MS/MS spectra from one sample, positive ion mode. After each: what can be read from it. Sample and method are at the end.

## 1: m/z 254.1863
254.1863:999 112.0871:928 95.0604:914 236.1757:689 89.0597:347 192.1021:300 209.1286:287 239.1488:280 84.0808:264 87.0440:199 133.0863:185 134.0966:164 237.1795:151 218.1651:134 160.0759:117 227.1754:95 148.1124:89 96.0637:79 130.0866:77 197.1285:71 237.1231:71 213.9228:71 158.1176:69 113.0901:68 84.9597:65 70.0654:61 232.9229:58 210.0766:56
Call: C13H24N3O2+; most likely C13H23N3O2 as [M+H]+. No structure assigned. Class: Fatty Acyls. Confidence 0.94. RT 1.1 min.
Annotated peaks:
- m/z 70.0654 C4H8N+ loss of C9H16N2O2
- m/z 84.0808 C5H10N+ loss of C8H14N2O2
- m/z 87.0440 C4H7O2+ loss of C9H17N3
- m/z 95.0604 C5H7N2+ loss of C8H17NO2
- m/z 112.0871 C5H10N3+ loss of C8H14O2
- m/z 130.0866 C6H12NO2+ loss of C7H12N2
- m/z 134.0966 C9H12N+ loss of C4H12N2O2
- m/z 148.1124 C10H14N+ loss of C3H10N2O2
- m/z 158.1176 C8H16NO2+ loss of C5H8N2
- m/z 197.1285 C10H17N2O2+ loss of C3H7N
- m/z 209.1286 C11H17N2O2+ loss of C2H7N
- m/z 218.1651 C13H20N3+ loss of 2 H2O
- m/z 227.1754 C12H23N2O2+ loss of HCN
- m/z 236.1757 C13H22N3O+ loss of H2O
- m/z 254.1863 precursor

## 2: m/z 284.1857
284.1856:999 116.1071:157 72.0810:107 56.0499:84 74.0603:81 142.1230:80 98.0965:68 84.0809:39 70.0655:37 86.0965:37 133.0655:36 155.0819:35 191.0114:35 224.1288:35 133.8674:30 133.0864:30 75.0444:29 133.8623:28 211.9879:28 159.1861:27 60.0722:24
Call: Ion formula C15H26NO4+; adduct and structure open. Class: Phenol ethers. Confidence 1.00. RT 1.7 min.
Annotated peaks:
- m/z 56.0499 C3H6N+
- m/z 70.0655 C4H8N+
- m/z 72.0810 C4H10N+
- m/z 74.0603 C3H8NO+
- m/z 75.0444 C3H7O2+
- m/z 84.0809 C5H10N+
- m/z 86.0965 C5H12N+ loss of C10H14O4
- m/z 98.0965 C6H12N+ loss of C9H14O4
- m/z 116.1071 C6H14NO+ loss of C9H12O3
- m/z 133.0655 C9H9O+ loss of C6H17NO3
- m/z 142.1230 C8H16NO+ loss of C7H10O3
- m/z 224.1288 C12H18NO3+ loss of C3H8O
- m/z 284.1856 precursor

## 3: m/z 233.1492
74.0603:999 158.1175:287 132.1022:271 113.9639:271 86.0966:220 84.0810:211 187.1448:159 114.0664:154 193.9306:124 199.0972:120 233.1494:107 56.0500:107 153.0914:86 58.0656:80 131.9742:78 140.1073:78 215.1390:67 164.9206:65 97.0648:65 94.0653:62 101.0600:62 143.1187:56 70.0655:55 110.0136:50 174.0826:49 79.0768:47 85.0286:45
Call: C10H21N2O4+; most likely C10H20N2O4 as [M+H]+. No structure assigned. Class: Carboxylic acids and derivatives. Confidence 0.98. RT 1.4 min.
Annotated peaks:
- m/z 56.0500 C3H6N+ loss of C7H15NO4
- m/z 58.0656 C3H8N+ loss of C7H13NO4
- m/z 70.0655 C4H8N+ loss of C6H13NO4
- m/z 74.0603 C3H8NO+ loss of C7H13NO3
- m/z 84.0810 C5H10N+ loss of C5H11NO4
- m/z 85.0286 C4H5O2+ loss of C6H16N2O2
- m/z 86.0966 C5H12N+ loss of C5H9NO4
- m/z 94.0653 C6H8N+ loss of C4H13NO4
- m/z 97.0648 C6H9O+ loss of C4H12N2O3
- m/z 101.0600 C5H9O2+ loss of C5H12N2O2
- m/z 132.1022 C6H14NO2+ loss of C4H7NO2
- m/z 140.1073 C8H14NO+ loss of C2H7NO3
- m/z 143.1187 C7H15N2O+ loss of C3H6O3
- m/z 153.0914 C9H13O2+ loss of CH8N2O2
- m/z 158.1175 C8H16NO2+ loss of C2H5NO2
- m/z 187.1448 C9H19N2O2+ loss of CH2O2
- m/z 215.1390 C10H19N2O3+ loss of H2O
- m/z 233.1494 precursor
Candidates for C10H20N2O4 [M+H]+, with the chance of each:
- Threonylleucine, CC(C)CC(NC(=O)C(N)C(C)O)C(=O)O (18%)
- Thr-Ile, CCC(C)C(NC(=O)C(N)C(C)O)C(=O)O (7%)
- something else (75%)

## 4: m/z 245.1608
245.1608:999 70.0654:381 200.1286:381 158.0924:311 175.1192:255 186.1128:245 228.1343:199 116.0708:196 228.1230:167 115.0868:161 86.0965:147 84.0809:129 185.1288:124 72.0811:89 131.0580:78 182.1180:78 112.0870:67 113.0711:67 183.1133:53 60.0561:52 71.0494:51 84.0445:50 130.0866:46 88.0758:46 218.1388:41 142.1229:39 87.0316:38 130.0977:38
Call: Formula C10H20N4O3, ion [M+H]+. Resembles C4:0 N-Acyl Arginine (CCCC(=O)NC(CCCN=C(N)N)C(=O)O) but not peak for peak; possibly an isomer. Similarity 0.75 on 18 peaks. RT 0.4 min.
Annotated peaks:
- m/z 70.0654 C4H8N+ loss of C6H13N3O3
- m/z 71.0494 C4H7O+ loss of C6H14N4O2
- m/z 72.0811 C4H10N+ loss of C6H11N3O3
- m/z 88.0758 C4H10NO+ loss of C6H11N3O2
- m/z 112.0870 C5H10N3+ loss of C5H11NO3
- m/z 113.0711 C5H9N2O+ loss of C5H12N2O2
- m/z 115.0868 C5H11N2O+ loss of C5H10N2O2
- m/z 116.0708 C5H10NO2+ loss of C5H11N3O
- m/z 130.0977 C5H12N3O+ loss of C5H9NO2
- m/z 142.1229 C8H16NO+ loss of C2H5N3O2
- m/z 158.0924 C6H12N3O2+ loss of C4H9NO
- m/z 175.1192 C6H15N4O2+ loss of C4H6O
- m/z 185.1288 C9H17N2O2+ loss of CH4N2O
- m/z 186.1128 C9H16NO3+ loss of CH5N3
- m/z 228.1343 C10H18N3O3+ loss of NH3
- m/z 245.1608 precursor

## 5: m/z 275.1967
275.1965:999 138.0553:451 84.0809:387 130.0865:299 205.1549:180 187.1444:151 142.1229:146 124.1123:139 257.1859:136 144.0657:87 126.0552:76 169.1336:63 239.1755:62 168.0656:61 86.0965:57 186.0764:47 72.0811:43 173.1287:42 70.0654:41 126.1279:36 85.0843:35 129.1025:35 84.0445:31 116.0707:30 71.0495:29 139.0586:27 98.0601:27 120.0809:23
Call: C13H27N2O4+; most likely C13H26N2O4 as [M+H]+. No structure assigned. Class: Carboxylic acids and derivatives. Confidence 0.92. RT 0.5 min.
Annotated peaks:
- m/z 70.0654 C4H8N+
- m/z 71.0495 C4H7O+
- m/z 72.0811 C4H10N+
- m/z 84.0445 C4H6NO+ loss of C9H21NO3
- m/z 84.0809 C5H10N+ loss of C8H17NO4
- m/z 86.0965 C5H12N+ loss of C8H15NO4
- m/z 98.0601 C5H8NO+ loss of C8H19NO3
- m/z 116.0707 C5H10NO2+ loss of C8H17NO2
- m/z 120.0809 C8H10N+ loss of C5H17NO4
- m/z 124.1123 C8H14N+ loss of C5H13NO4
- m/z 126.0552 C6H8NO2+ loss of C7H19NO2
- m/z 126.1279 C8H16N+ loss of C5H11NO4
- m/z 129.1025 C6H13N2O+ loss of C7H14O3
- m/z 130.0865 C6H12NO2+ loss of C7H15NO2
- m/z 138.0553 C7H8NO2+ loss of C6H19NO2
- m/z 142.1229 C8H16NO+ loss of C5H11NO3
- m/z 144.0657 C6H10NO3+ loss of C7H17NO
- m/z 169.1336 C9H17N2O+ loss of C4H10O3
- m/z 173.1287 C8H17N2O2+ loss of C5H10O2
- m/z 187.1444 C9H19N2O2+ loss of C4H8O2
- m/z 205.1549 C9H21N2O3+ loss of C4H6O
- m/z 239.1755 C13H23N2O2+ loss of 2 H2O
- m/z 257.1859 C13H25N2O3+ loss of H2O
- m/z 275.1965 precursor

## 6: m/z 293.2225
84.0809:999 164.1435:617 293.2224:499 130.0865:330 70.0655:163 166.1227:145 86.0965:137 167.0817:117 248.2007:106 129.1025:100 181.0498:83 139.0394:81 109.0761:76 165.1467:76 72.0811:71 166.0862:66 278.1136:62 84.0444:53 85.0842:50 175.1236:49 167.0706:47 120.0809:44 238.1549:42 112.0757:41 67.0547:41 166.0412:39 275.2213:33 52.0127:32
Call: Ion formula C17H29N2O2+; adduct and structure open. Class: Carboxylic acids and derivatives. Confidence 0.95. RT 2.0 min.
Annotated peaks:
- m/z 67.0547 C5H7+
- m/z 70.0655 C4H8N+
- m/z 72.0811 C4H10N+
- m/z 84.0444 C4H6NO+
- m/z 84.0809 C5H10N+
- m/z 86.0965 C5H12N+
- m/z 109.0761 C6H9N2+ loss of C11H20O2
- m/z 112.0757 C6H10NO+ loss of C11H19NO
- m/z 120.0809 C8H10N+ loss of C9H19NO2
- m/z 129.1025 C6H13N2O+ loss of C11H16O
- m/z 130.0865 C6H12NO2+ loss of C11H17N
- m/z 164.1435 C11H18N+ loss of C6H11NO2
- m/z 166.0862 C9H12NO2+ loss of C8H17N
- m/z 166.1227 C10H16NO+ loss of C7H13NO
- m/z 167.0817 C8H11N2O2+ loss of C9H18
- m/z 175.1236 C11H15N2+ loss of C6H14O2
- m/z 248.2007 C16H26NO+ loss of CH3NO
- m/z 293.2224 precursor

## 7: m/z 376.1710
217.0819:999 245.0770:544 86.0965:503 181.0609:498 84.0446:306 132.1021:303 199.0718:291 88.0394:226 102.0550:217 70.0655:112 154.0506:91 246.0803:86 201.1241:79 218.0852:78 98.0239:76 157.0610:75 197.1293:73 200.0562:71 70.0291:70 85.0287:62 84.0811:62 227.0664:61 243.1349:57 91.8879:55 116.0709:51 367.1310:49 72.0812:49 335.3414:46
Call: C15H26N3O8+; most likely C15H25N3O8 as [M+H]+. No structure assigned. Class: Polypeptides. Confidence 0.97. RT 1.1 min.
Annotated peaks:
- m/z 70.0291 C3H4NO+
- m/z 70.0655 C4H8N+
- m/z 72.0812 C4H10N+
- m/z 84.0446 C4H6NO+
- m/z 84.0811 C5H10N+
- m/z 85.0287 C4H5O2+
- m/z 86.0965 C5H12N+
- m/z 88.0394 C3H6NO2+
- m/z 98.0239 C4H4NO2+
- m/z 102.0550 C4H8NO2+
- m/z 116.0709 C5H10NO2+
- m/z 132.1021 C6H14NO2+
- m/z 154.0506 C7H8NO3+
- m/z 157.0610 C6H9N2O3+
- m/z 181.0609 C8H9N2O3+ loss of C7H17NO5
- m/z 197.1293 C10H17N2O2+ loss of C5H9NO6
- m/z 199.0718 C8H11N2O4+ loss of C7H15NO4
- m/z 200.0562 C8H10NO5+ loss of C7H16N2O3
- m/z 201.1241 C9H17N2O3+ loss of C6H9NO5
- m/z 217.0819 C8H13N2O5+ loss of C7H13NO3
- m/z 227.0664 C9H11N2O5+ loss of C6H15NO3
- m/z 243.1349 C11H19N2O4+ loss of C4H7NO4
- m/z 245.0770 C9H13N2O6+ loss of C6H13NO2
Candidates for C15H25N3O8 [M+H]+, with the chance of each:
- Asp-Glu-Leu, CC(C)CC(NC(=O)C(CCC(=O)O)NC(=O)C(N)CC(=O)O)C(=O)O (10%)
- Asp-Glu-Ile, CCC(C)C(NC(=O)C(CCC(=O)O)NC(=O)C(N)CC(=O)O)C(=O)O (7%)
- Glu-Asp-Ile, CCC(C)C(NC(=O)C(CC(=O)O)NC(=O)C(N)CCC(=O)O)C(=O)O (4%)
- something else (79%)

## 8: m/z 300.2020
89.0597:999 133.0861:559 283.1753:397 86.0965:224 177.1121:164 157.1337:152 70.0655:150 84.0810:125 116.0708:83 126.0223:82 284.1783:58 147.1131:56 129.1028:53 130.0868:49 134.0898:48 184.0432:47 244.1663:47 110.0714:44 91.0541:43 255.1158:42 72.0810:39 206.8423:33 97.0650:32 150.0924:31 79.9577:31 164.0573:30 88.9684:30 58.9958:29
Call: Ion formula C12H30NO7+; adduct and structure open. Confidence 1.00. RT 2.0 min.
Annotated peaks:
- m/z 89.0597 C4H9O2+
- m/z 91.0541 C7H7+
- m/z 133.0861 C6H13O3+ loss of C6H17NO4
- m/z 283.1753 C12H27O7+ loss of NH3

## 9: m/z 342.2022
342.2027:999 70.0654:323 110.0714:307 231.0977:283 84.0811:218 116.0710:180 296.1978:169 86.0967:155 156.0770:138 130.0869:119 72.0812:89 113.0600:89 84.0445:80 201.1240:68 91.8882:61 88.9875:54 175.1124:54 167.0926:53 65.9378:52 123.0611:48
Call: Ion formula probably C16H28N3O5+. This ion alone may not settle the call. Confidence 0.88. RT 0.8 min.
Annotated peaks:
- m/z 70.0654 C4H8N+
- m/z 72.0812 C4H10N+
- m/z 84.0445 C4H6NO+
- m/z 84.0811 C5H10N+
- m/z 86.0967 C5H12N+
- m/z 88.9875 C2HO4+
- m/z 110.0714 C5H8N3+
- m/z 113.0600 C6H9O2+
- m/z 116.0710 C5H10NO2+
- m/z 130.0869 C6H12NO2+
- m/z 156.0770 C6H10N3O2+ loss of C10H18O3
- m/z 175.1124 C12H15O+ loss of C4H13N3O4
- m/z 201.1240 C9H17N2O3+ loss of C7H11NO2
- m/z 231.0977 C9H15N2O5+ loss of C7H13N
- m/z 296.1978 C15H26N3O3+ loss of CH2O2
- m/z 342.2027 precursor

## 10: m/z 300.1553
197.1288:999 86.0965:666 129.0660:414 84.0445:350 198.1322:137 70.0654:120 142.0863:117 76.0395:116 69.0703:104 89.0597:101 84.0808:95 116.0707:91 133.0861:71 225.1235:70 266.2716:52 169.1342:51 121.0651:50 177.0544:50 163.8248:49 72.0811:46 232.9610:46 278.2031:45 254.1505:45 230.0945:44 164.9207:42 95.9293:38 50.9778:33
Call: C13H22N3O5+; most likely C13H21N3O5 as [M+H]+. No structure assigned. Confidence 0.79. RT 1.7 min.
Annotated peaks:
- m/z 69.0703 C5H9+
- m/z 70.0654 C4H8N+
- m/z 72.0811 C4H10N+
- m/z 76.0395 C2H6NO2+
- m/z 84.0445 C4H6NO+
- m/z 84.0808 C5H10N+
- m/z 86.0965 C5H12N+
- m/z 89.0597 C4H9O2+
- m/z 116.0707 C5H10NO2+ loss of C8H12N2O3
- m/z 121.0651 C8H9O+ loss of C5H13N3O4
- m/z 129.0660 C5H9N2O2+ loss of C8H13NO3
- m/z 133.0861 C6H13O3+ loss of C7H9N3O2
- m/z 142.0863 C7H12NO2+ loss of C6H10N2O3
- m/z 169.1342 C9H17N2O+ loss of C4H5NO4
- m/z 177.0544 C10H9O3+ loss of C3H13N3O2
- m/z 197.1288 C10H17N2O2+ loss of C3H5NO3
- m/z 225.1235 C11H17N2O3+ loss of C2H5NO2
- m/z 254.1505 C12H20N3O3+ loss of CH2O2

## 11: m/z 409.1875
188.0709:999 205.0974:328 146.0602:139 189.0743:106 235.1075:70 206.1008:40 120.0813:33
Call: Ion formula C22H25N4O4+; adduct and structure open. Class: Indoles and derivatives. Confidence 0.99. RT 1.0 min.
Annotated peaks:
- m/z 146.0602 C9H8NO+
- m/z 188.0709 C11H10NO2+
- m/z 205.0974 C11H13N2O2+
- m/z 235.1075 C12H15N2O3+ loss of C10H10N2O
Candidates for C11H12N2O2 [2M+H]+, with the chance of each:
- Tryptophan, NC(Cc1c[nH]c2ccccc12)C(=O)O (30%)
- something else (70%)

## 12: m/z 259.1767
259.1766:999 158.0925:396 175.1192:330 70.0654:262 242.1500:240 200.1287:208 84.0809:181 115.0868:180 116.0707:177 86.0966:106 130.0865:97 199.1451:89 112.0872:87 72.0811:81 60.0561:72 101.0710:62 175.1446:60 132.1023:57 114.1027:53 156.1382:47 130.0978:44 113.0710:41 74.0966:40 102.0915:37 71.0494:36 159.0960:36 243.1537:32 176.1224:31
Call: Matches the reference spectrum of Arg-C5:0. Formula C11H22N4O3, ion [M+H]+, structure CCCCC(=O)NC(CCCNC(=N)N)C(=O)O. Stereochemistry is not determined. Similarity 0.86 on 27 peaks. RT 0.8 min.
Annotated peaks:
- m/z 70.0654 C4H8N+ loss of C7H15N3O3
- m/z 71.0494 C4H7O+ loss of C7H16N4O2
- m/z 72.0811 C4H10N+ loss of C7H13N3O3
- m/z 86.0966 C5H12N+ loss of C6H11N3O3
- m/z 102.0915 C5H12NO+ (*NC(=O)CCCC)
- m/z 112.0872 C5H10N3+ loss of C6H13NO3
- m/z 113.0710 C5H9N2O+ loss of C6H14N2O2
- m/z 114.1027 C5H12N3+ loss of C6H11NO3
- m/z 115.0868 C5H11N2O+ loss of C6H12N2O2
- m/z 116.0707 C5H10NO2+ loss of C6H13N3O
- m/z 130.0978 C5H12N3O+ loss of C6H11NO2
- m/z 156.1382 C9H18NO+ loss of C2H5N3O2
- m/z 158.0925 C6H12N3O2+ (*C(CCCNC(=N)N)C(=O)O)
- m/z 175.1192 C6H15N4O2+ (*NC(CCCNC(=N)N)C(=O)O)
- m/z 199.1451 C10H19N2O2+ loss of CH4N2O
- m/z 200.1287 C10H18NO3+ (*CCCC(NC(=O)CCCC)C(=O)O)
- m/z 242.1500 C11H20N3O3+ loss of NH3
- m/z 259.1766 precursor

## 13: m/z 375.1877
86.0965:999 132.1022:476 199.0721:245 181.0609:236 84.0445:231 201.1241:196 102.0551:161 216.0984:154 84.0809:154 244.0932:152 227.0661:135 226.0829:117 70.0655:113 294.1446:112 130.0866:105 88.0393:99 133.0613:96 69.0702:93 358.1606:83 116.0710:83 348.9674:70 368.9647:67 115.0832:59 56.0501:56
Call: C15H27N4O7+; most likely C15H26N4O7 as [M+H]+. No structure assigned. Confidence 0.95. RT 0.9 min.
Annotated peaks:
- m/z 56.0501 C3H6N+
- m/z 69.0702 C5H9+
- m/z 70.0655 C4H8N+
- m/z 84.0445 C4H6NO+
- m/z 84.0809 C5H10N+
- m/z 86.0965 C5H12N+
- m/z 88.0393 C3H6NO2+
- m/z 102.0551 C4H8NO2+
- m/z 116.0710 C5H10NO2+
- m/z 130.0866 C6H12NO2+
- m/z 132.1022 C6H14NO2+
- m/z 133.0613 C4H9N2O3+
- m/z 181.0609 C8H9N2O3+ loss of C7H18N2O4
- m/z 199.0721 C8H11N2O4+ loss of C7H16N2O3
- m/z 201.1241 C9H17N2O3+ loss of C6H10N2O4
- m/z 216.0984 C8H14N3O4+ loss of C7H13NO3
- m/z 226.0829 C9H12N3O4+ loss of C6H15NO3
- m/z 227.0661 C9H11N2O5+ loss of C6H16N2O2
- m/z 244.0932 C9H14N3O5+ loss of C6H13NO2
- m/z 294.1446 C14H20N3O4+ loss of CH7NO3
- m/z 358.1606 C15H24N3O7+ loss of NH3
Candidates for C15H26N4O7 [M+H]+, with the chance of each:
- Asn-Glu-Ile, CCC(C)C(NC(=O)C(CCC(=O)O)NC(=O)C(N)CC(N)=O)C(=O)O (9%)
- Asn-Glu-Leu, CC(C)CC(NC(=O)C(CCC(=O)O)NC(=O)C(N)CC(N)=O)C(=O)O (6%)
- something else (85%)

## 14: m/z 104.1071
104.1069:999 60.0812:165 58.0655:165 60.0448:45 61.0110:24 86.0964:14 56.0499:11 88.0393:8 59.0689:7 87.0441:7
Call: Ion formula C5H14NO+; adduct and structure open. Class: Organonitrogen compounds. Confidence 1.00. RT 0.3 min.
Annotated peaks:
- m/z 56.0499 C3H6N+ loss of C2H8O
- m/z 58.0655 C3H8N+ loss of C2H6O
- m/z 60.0448 C2H6NO+ loss of C3H8
- m/z 60.0812 C3H10N+ loss of C2H4O
- m/z 86.0964 C5H12N+ loss of H2O
- m/z 104.1069 precursor

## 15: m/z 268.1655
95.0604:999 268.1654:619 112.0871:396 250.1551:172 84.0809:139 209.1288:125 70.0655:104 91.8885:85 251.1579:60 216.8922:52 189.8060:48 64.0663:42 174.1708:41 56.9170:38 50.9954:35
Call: C13H22N3O3+; most likely C13H21N3O3 as [M+H]+. No structure assigned. Class: Fatty Acyls. Confidence 0.95. RT 1.2 min.
Annotated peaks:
- m/z 70.0655 C4H8N+ loss of C9H14N2O3
- m/z 84.0809 C5H10N+ loss of C8H12N2O3
- m/z 95.0604 C5H7N2+ loss of C8H15NO3
- m/z 112.0871 C5H10N3+ loss of C8H12O3
- m/z 209.1288 C11H17N2O2+ loss of C2H5NO
- m/z 250.1551 C13H20N3O2+ loss of H2O
- m/z 268.1654 precursor
Candidates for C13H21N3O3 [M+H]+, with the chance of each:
- O=C(O)CCCCCCC(=O)NCCc1cnc[nH]1 (in silico) (18%)
- something else (82%)

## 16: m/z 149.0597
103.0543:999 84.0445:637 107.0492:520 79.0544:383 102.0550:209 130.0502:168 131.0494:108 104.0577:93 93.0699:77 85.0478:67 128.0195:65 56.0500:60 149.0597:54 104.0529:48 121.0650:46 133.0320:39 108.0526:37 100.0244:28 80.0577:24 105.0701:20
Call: C9H9O2+; most likely C9H8O2 as [M+H]+. No structure assigned. Confidence 0.99. RT 0.5 min.
Annotated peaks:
- m/z 79.0544 C6H7+ loss of C3H2O2
- m/z 93.0699 C7H9+ loss of C2O2
- m/z 103.0543 C8H7+ loss of CH2O2
- m/z 107.0492 C7H7O+ loss of C2H2O
- m/z 121.0650 C8H9O+ loss of CO
- m/z 131.0494 C9H7O+ loss of H2O
- m/z 149.0597 precursor

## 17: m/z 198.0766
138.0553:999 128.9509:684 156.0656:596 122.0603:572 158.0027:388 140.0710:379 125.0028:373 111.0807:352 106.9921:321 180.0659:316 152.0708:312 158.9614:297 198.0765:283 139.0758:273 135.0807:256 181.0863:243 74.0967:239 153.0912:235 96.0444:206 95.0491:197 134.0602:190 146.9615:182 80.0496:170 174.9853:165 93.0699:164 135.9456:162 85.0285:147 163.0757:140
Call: Ion formula C9H12NO4+; adduct and structure open. Confidence 0.97. RT 2.0 min.
Annotated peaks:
- m/z 80.0496 C5H6N+ loss of C4H6O4
- m/z 85.0285 C4H5O2+ loss of C5H7NO2
- m/z 93.0699 C7H9+ loss of C2H3NO4
- m/z 95.0491 C6H7O+ loss of C3H5NO3
- m/z 96.0444 C5H6NO+ loss of C4H6O3
- m/z 111.0807 C7H11O+ loss of C2HNO3
- m/z 122.0603 C7H8NO+ loss of C2H4O3
- m/z 134.0602 C8H8NO+ loss of CH2O2 + H2O
- m/z 138.0553 C7H8NO2+ loss of C2H4O2
- m/z 139.0758 C8H11O2+ loss of CHNO2
- m/z 140.0710 C7H10NO2+ loss of C2H2O2
- m/z 152.0708 C8H10NO2+ loss of CH2O2
- m/z 156.0656 C7H10NO3+ loss of C2H2O
- m/z 180.0659 C9H10NO3+ loss of H2O
- m/z 198.0765 precursor

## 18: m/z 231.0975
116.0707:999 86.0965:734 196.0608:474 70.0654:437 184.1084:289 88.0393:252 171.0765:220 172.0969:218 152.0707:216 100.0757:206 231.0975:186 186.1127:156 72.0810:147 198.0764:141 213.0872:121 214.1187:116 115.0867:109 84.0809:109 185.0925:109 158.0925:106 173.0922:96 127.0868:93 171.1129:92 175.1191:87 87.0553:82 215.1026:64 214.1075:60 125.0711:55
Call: C9H15N2O5+; most likely C9H14N2O5 as [M+H]+. No structure assigned. Class: Carboxylic acids and derivatives. Confidence 0.97. RT 0.3 min.
Annotated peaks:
- m/z 70.0654 C4H8N+ loss of C5H7NO5
- m/z 72.0810 C4H10N+ loss of C5H5NO5
- m/z 84.0809 C5H10N+ loss of C4H5NO5
- m/z 86.0965 C5H12N+ loss of C4H3NO5
- m/z 87.0553 C3H7N2O+ loss of C6H8O4
- m/z 88.0393 C3H6NO2+ loss of C6H9NO3
- m/z 100.0757 C5H10NO+ loss of C4H5NO4
- m/z 115.0867 C5H11N2O+ loss of C4H4O4
- m/z 116.0707 C5H10NO2+ loss of C4H5NO3
- m/z 125.0711 C6H9N2O+ loss of C3H6O4
- m/z 127.0868 C6H11N2O+ loss of C3H4O4
- m/z 152.0707 C8H10NO2+ loss of CH5NO3
- m/z 171.0765 C7H11N2O3+ loss of C2H4O2
- m/z 172.0969 C8H14NO3+ loss of CHNO2
- m/z 173.0922 C7H13N2O3+ loss of C2H2O2
- m/z 185.0925 C8H13N2O3+ loss of CH2O2
- m/z 196.0608 C9H10NO4+ loss of H2O + NH3
- m/z 213.0872 C9H13N2O4+ loss of H2O
- m/z 231.0975 precursor
Candidates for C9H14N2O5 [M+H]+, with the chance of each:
- Aspartyl-proline, NC(CC(=O)O)C(=O)N1CCCC1C(=O)O (36%)
- something else (64%)

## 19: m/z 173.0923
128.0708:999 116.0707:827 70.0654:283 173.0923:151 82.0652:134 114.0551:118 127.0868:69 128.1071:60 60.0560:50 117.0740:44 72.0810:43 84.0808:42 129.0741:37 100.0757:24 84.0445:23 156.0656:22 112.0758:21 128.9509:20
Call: C7H13N2O3+; most likely C7H12N2O3 as [M+H]+. No structure assigned. Class: Carboxylic acids and derivatives. Confidence 0.88. RT 0.3 min.
Annotated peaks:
- m/z 70.0654 C4H8N+ loss of C3H5NO3
- m/z 72.0810 C4H10N+ loss of C3H3NO3
- m/z 82.0652 C5H8N+ loss of C2H5NO3
- m/z 84.0808 C5H10N+ loss of C2H3NO3
- m/z 114.0551 C5H8NO2+ loss of C2H5NO
- m/z 116.0707 C5H10NO2+ loss of C2H3NO
- m/z 127.0868 C6H11N2O+ loss of CH2O2
- m/z 128.0708 C6H10NO2+ loss of CH3NO
- m/z 173.0923 precursor
Candidates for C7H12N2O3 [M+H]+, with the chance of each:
- Glycyl-L-proline, NCC(=O)N1CCCC1C(=O)O (47%)
- something else (53%)

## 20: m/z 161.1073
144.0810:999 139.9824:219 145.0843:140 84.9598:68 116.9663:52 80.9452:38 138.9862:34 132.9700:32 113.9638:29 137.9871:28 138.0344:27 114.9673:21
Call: C10H13N2+; most likely C10H12N2 as [M+H]+. No structure assigned. Class: Indoles and derivatives. Confidence 0.98. RT 1.4 min.
Annotated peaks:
- m/z 144.0810 C10H10N+ loss of NH3
Candidates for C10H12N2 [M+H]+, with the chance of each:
- Tryptamine, NCCc1c[nH]c2ccccc12 (38%)
- 1-(1H-indol-3-yl)ethanamine, CC(N)c1c[nH]c2ccccc12 (3%)
- something else (59%)

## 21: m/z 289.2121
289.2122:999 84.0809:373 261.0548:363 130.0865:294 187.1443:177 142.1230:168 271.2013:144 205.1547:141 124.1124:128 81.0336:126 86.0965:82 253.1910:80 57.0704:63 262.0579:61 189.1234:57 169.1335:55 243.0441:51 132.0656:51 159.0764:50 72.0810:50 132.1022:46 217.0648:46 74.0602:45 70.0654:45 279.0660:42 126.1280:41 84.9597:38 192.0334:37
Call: C14H29N2O4+; most likely C14H28N2O4 as [M+H]+. No structure assigned. Confidence 0.92. RT 1.1 min.
Annotated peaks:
- m/z 57.0704 C4H9+
- m/z 70.0654 C4H8N+
- m/z 72.0810 C4H10N+
- m/z 74.0602 C3H8NO+
- m/z 81.0336 C5H5O+
- m/z 84.0809 C5H10N+
- m/z 86.0965 C5H12N+
- m/z 124.1124 C8H14N+ loss of C6H15NO4
- m/z 126.1280 C8H16N+ loss of C6H13NO4
- m/z 130.0865 C6H12NO2+ loss of C8H17NO2
- m/z 132.0656 C5H10NO3+ loss of C9H19NO
- m/z 132.1022 C6H14NO2+ loss of C8H15NO2
- m/z 142.1230 C8H16NO+ loss of C6H13NO3
- m/z 159.0764 C6H11N2O3+ loss of C8H18O
- m/z 169.1335 C9H17N2O+ loss of C5H12O3
- m/z 187.1443 C9H19N2O2+ loss of C5H10O2
- m/z 189.1234 C8H17N2O3+ loss of C6H12O
- m/z 205.1547 C9H21N2O3+ loss of C5H8O
- m/z 253.1910 C14H25N2O2+ loss of 2 H2O
- m/z 271.2013 C14H27N2O3+ loss of H2O
- m/z 289.2122 precursor

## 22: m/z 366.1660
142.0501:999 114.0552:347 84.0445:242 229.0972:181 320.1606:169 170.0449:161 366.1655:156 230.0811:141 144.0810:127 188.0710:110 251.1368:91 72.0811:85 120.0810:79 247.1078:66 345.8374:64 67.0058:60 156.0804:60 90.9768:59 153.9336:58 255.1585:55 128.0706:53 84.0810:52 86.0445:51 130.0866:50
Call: Ion formula probably C17H24N3O6+. Confidence 0.57. RT 1.2 min.
Annotated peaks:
- m/z 72.0811 C4H10N+
- m/z 84.0445 C4H6NO+
- m/z 84.0810 C5H10N+
- m/z 114.0552 C5H8NO2+
- m/z 120.0810 C8H10N+
- m/z 128.0706 C6H10NO2+
- m/z 130.0866 C6H12NO2+
- m/z 142.0501 C6H8NO3+
- m/z 144.0810 C10H10N+
- m/z 156.0804 C11H10N+
- m/z 170.0449 C7H8NO4+ loss of C10H16N2O2
- m/z 188.0710 C11H10NO2+ loss of C6H14N2O4
- m/z 229.0972 C13H13N2O2+ loss of C4H11NO4
- m/z 230.0811 C13H12NO3+ loss of C4H12N2O3
- m/z 247.1078 C13H15N2O3+ loss of C4H9NO3
- m/z 255.1585 C14H23O4+ loss of C3HN3O2
- m/z 320.1606 C16H22N3O4+ loss of CH2O2
- m/z 366.1655 precursor
